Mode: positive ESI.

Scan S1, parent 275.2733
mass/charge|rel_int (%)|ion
275.273|79|C20H35+ precursor
219.211|5|C16H27+ (C4H8 lost)
163.148|8|C12H19+
149.132|37|C11H17+
135.117|100|C10H15+
123.117|7|C9H15+
121.101|64|
109.101|16|C8H13+
107.085|43|C8H11+
97.101|8|C7H13+
95.085|51|C7H11+
93.070|47|C7H9+
83.086|11|C6H11+
81.070|43|C6H9+
79.054|19|C6H7+
69.070|10|C5H9+
67.055|21|C5H7+
57.070|5|C4H9+
55.055|7|C4H7+
-> The ion is C20H35+. Estimated probability 1.00. Elutes at 7.5 min.

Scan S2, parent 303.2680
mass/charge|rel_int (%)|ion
303.268|100|C21H35O+ precursor
285.257|20|C21H33+ (H2O lost)
285.185|15|
173.132|8|C13H17+
159.117|11|C12H15+
149.132|13|C11H17+
147.117|10|C11H15+
145.101|17|C11H13+
135.117|22|C10H15+
133.101|12|C10H13+
131.085|11|C10H11+
123.117|14|C9H15+
121.101|19|
121.065|24|
119.086|12|C9H11+
109.101|18|C8H13+
107.085|22|C8H11+
105.070|16|C8H9+
95.086|38|C7H11+
93.070|22|C7H9+
91.054|9|C7H7+
83.086|9|C6H11+
81.070|35|C6H9+
79.054|11|C6H7+
71.086|10|C5H11+
69.070|17|C5H9+
67.055|20|C5H7+
57.070|14|C4H9+
-> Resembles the [M+H]+ spectrum of FA 20:4 (m/z 305.2475); the precursor differs by +CH2 -O. (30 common, 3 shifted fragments) So [M+H]+ of C21H34O. The link is tentative. Elutes at 7.5 min.

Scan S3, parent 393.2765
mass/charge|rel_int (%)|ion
155.010|100|C3H8O5P+
98.984|77|H4O4P+
85.101|10|C6H13+
71.086|15|C5H11+
57.070|17|C4H9+
57.034|7|C3H5O+
-> The ion is C20H42O5P+. Estimated probability 0.93. Elutes at 7.6 min.
Chance of each structure for C20H41O5P [M+H]+: CCCCCCCCCCCCCCCCCOCC1COP(=O)(O)O1 14%; CC(C)CCCCCCCCCCCCCCOCC1COP(=O)(O)O1 (in silico) 4%; other 82%

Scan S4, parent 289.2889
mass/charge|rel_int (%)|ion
289.289|92|C21H37+ precursor
233.227|6|C17H29+ (C4H8 lost)
163.148|10|C12H19+
149.132|50|C11H17+
135.117|100|C10H15+
123.117|8|C9H15+
121.101|68|
109.101|19|C8H13+
107.086|75|C8H11+
97.101|9|C7H13+
95.086|62|C7H11+
93.070|53|C7H9+
91.054|4|C7H7+
83.086|11|C6H11+
81.070|62|C6H9+
79.054|25|C6H7+
71.086|7|C5H11+
69.070|13|C5H9+
67.055|26|C5H7+
57.070|8|C4H9+
55.055|8|C4H7+
-> The ion is C21H37+. Estimated probability 1.00. Elutes at 7.6 min.

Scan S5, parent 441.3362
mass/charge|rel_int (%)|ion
441.339|26|C29H45O3+ precursor
423.328|33|
405.315|15|C29H41O+ (2 H2O lost)
379.299|17|
211.148|12|C16H19+
197.132|12|
187.111|12|C13H15O+
159.117|19|C12H15+
145.101|20|C11H13+
133.101|20|C10H13+
131.086|16|C10H11+
123.117|13|C9H15+
121.101|37|
119.085|17|C9H11+
111.117|18|
109.101|21|C8H13+
107.085|23|C8H11+
105.070|16|C8H9+
97.101|13|C7H13+
95.085|37|C7H11+
93.070|20|C7H9+
91.055|12|C7H7+
83.086|39|C6H11+
81.070|32|C6H9+
69.070|100|C5H9+
67.055|13|C5H7+
57.070|20|C4H9+
55.055|15|C4H7+
-> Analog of Ergosterol peroxide (CC(C)C(C)C=CC(C)C1CCC2C1(C)CCC1C23C=CC2(CC(O)CCC12C)OO3); mass difference +12.0000, +C. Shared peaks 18, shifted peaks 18. Ion C29H45O3+, neutral C29H44O3. The link is tentative. Elutes at 7.7 min.

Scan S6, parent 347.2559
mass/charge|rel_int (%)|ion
347.255|100|C20H36NaO3+ precursor
286.060|7|
193.122|9|C12H17O2+
178.781|6|
155.011|7|
121.101|6|
109.101|11|C8H13+
107.086|9|C8H11+
95.086|15|C7H11+
95.036|6|
93.070|7|C7H9+
91.054|6|C7H7+
81.070|16|C6H9+
79.054|8|C6H7+
72.066|6|
69.070|15|C5H9+
67.055|12|C5H7+
58.063|5|
55.055|12|C4H7+
-> Ion formula probably C20H36NaO3+. Estimated probability 0.74. Elutes at 7.7 min.

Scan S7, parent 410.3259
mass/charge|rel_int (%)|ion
410.326|20|C24H44NO4+ precursor
392.315|100|C24H42NO3+ (H2O lost)
144.066|25|C6H10NO3+
116.071|40|C5H10NO2+
109.101|6|C8H13+
107.085|5|C8H11+
97.101|4|C7H13+
95.085|13|C7H11+
93.070|6|C7H9+
86.060|7|C4H8NO+
83.086|7|C6H11+
81.070|11|C6H9+
69.070|13|C5H9+
67.055|6|C5H7+
57.034|5|C3H5O+
55.055|4|C4H7+
-> C24H44NO4+; most likely C24H43NO4 as [M+H]+. No structure assigned. Estimated probability 0.82. Elutes at 7.7 min.

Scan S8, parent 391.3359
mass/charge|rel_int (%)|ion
391.336|100|C29H43+ precursor
293.225|4|
251.178|3|
211.147|4|C16H19+
197.133|5|C15H17+
183.117|4|C14H15+
171.117|4|C13H15+
159.117|30|C12H15+
157.101|73|C12H13+
155.085|6|C12H11+
137.132|3|C10H17+
135.116|4|C10H15+
123.117|7|C9H15+
121.101|3|
109.101|7|C8H13+
107.086|5|C8H11+
97.101|5|C7H13+
95.085|8|C7H11+
83.086|6|C6H11+
81.070|13|C6H9+
69.070|13|C5H9+
57.070|3|C4H9+
-> The ion is C29H43+. Estimated probability 0.91. Elutes at 7.7 min.

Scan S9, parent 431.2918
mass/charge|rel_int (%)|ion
431.294|100|C28H40NaO2+ precursor
373.214|8|C24H30NaO2+ (C4H10 lost)
237.083|2|
179.180|3|C13H23+
165.164|3|C12H21+
155.010|39|
151.149|3|C11H19+
141.962|2|
137.132|3|C10H17+
132.964|2|
123.117|6|C9H15+
111.117|7|C8H15+
109.101|12|C8H13+
107.086|3|C8H11+
98.984|17|
97.101|8|C7H13+
95.085|13|C7H11+
93.070|3|C7H9+
91.055|3|C7H7+
90.976|2|
83.086|9|C6H11+
81.070|15|C6H9+
70.878|2|
69.070|14|C5H9+
67.055|4|C5H7+
65.011|2|
57.070|5|C4H9+
55.055|3|C4H7+
-> The ion is C28H40NaO2+. This ion alone may not settle the call. Estimated probability 0.95. Elutes at 7.8 min.

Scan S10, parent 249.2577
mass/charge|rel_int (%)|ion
249.258|22|C18H33+ precursor
207.117|5|
165.164|5|C12H21+ (C6H12 lost)
151.148|8|C11H19+ (C7H14 lost)
137.132|14|C10H17+
123.117|27|C9H15+
111.117|7|C8H15+
109.101|70|C8H13+
97.101|28|C7H13+
95.085|100|C7H11+
83.086|26|C6H11+
81.070|93|C6H9+
69.070|24|C5H9+
67.055|58|C5H7+
57.070|7|C4H9+
55.055|14|C4H7+
-> The ion is C18H33+. Estimated probability 1.00. Elutes at 7.8 min.

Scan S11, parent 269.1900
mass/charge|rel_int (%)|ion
269.190|100|C19H25O+ precursor
251.179|33|C19H23+ (H2O lost)
241.195|7|C18H25+ (CO lost)
227.179|3|C17H23+ (C2H2O lost)
213.164|4|C16H21+ (C3H4O lost)
213.129|3|
211.148|29|C16H19+ (C3H6O lost)
209.132|7|C16H17+ (C3H8O lost)
201.127|3|C14H17O+ (C5H8 lost)
199.148|5|C15H19+ (C4H6O lost)
195.117|10|C15H15+ (C4H10O lost)
187.112|3|C13H15O+ (C6H10 lost)
185.132|5|C14H17+ (C5H8O lost)
183.116|4|C14H15+ (C5H10O lost)
175.112|4|C12H15O+ (C7H10 lost)
171.116|3|C13H15+ (C6H10O lost)
169.100|5|C13H13+
159.117|6|C12H15+
157.101|8|C12H13+
155.085|2|C12H11+
145.101|4|C11H13+
143.085|3|C11H11+
131.085|3|C10H11+
107.086|5|C8H11+
105.070|3|C8H9+
95.085|5|C7H11+
93.070|4|C7H9+
81.070|6|C6H9+
-> The ion is C19H25O+. Estimated probability 1.00. Elutes at 7.9 min.
Chance of each structure: CC12CCC(O)CC1=CCC1=C2CCC2(C)C(=O)CCC12 as [M+H-H2O]+ 14%; CC12CCC3C(C=CC4=CC=CCC43C)C1CCC2=O as [M+H]+ 13%; other 73%

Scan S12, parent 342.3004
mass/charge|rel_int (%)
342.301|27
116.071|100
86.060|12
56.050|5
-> Ion formula probably C20H40NO3+. This ion alone may not settle the call. Estimated probability 0.76. Elutes at 7.9 min.

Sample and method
Source given for the study: environmental samples
Instrument: Q Exactive
Run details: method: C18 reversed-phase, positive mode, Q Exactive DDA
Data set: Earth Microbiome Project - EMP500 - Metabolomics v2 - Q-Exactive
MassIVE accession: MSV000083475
